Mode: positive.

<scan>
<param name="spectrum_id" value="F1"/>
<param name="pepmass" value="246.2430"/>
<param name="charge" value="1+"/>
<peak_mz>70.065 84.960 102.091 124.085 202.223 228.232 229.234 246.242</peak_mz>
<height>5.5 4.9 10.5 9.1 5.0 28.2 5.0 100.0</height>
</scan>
Composition C14H32NO2+; not identified further. It comes off at 4.6 min.
Assigned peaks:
  246.242 precursor
  228.232 C14H30NO+ loss of H2O

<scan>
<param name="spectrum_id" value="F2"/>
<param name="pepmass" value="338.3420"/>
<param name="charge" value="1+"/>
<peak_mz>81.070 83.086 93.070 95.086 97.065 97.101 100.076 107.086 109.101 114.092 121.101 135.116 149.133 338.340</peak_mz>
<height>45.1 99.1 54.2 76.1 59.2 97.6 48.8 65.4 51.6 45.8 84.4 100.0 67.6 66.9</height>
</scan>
Composition C22H44NO+; not identified further. It comes off at 9.1 min.
Assigned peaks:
  338.340 precursor
  149.133 C11H17+ loss of C11H27NO
  135.116 C10H15+
  121.101 C9H13+
  114.092 C6H12NO+
  109.101 C8H13+
  107.086 C8H11+
  100.076 C5H10NO+
  97.101 C7H13+
  97.065 C6H9O+
  95.086 C7H11+
  93.070 C7H9+
  83.086 C6H11+
  81.070 C6H9+

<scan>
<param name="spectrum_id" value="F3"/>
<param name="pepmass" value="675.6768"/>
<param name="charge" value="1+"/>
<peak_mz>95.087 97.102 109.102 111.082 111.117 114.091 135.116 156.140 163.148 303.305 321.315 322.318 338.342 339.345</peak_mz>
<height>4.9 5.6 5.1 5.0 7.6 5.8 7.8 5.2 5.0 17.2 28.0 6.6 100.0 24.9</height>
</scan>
Composition C44H87N2O2+; not identified further. It comes off at 9.1 min.
Assigned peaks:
  338.342 C22H44NO+
  321.315 C22H41O+
  303.305 C22H39+
  163.148 C12H19+
  156.140 C9H18NO+
  135.116 C10H15+
  114.091 C6H12NO+
  111.117 C8H15+
  111.082 C7H11O+
  109.102 C8H13+
  97.102 C7H13+
  95.087 C7H11+

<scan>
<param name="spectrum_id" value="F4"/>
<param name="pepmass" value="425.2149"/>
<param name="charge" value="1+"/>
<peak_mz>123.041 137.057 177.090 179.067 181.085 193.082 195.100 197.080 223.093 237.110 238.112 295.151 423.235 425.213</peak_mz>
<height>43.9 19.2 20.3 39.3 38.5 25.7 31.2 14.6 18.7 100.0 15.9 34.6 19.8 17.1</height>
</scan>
C20H34NaO8+; most likely C20H34O8 as [M+Na]+. No structure assigned. It comes off at 10.4 min.

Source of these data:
MS platform: maXis
Method: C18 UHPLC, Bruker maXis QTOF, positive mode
Run type: blank
Data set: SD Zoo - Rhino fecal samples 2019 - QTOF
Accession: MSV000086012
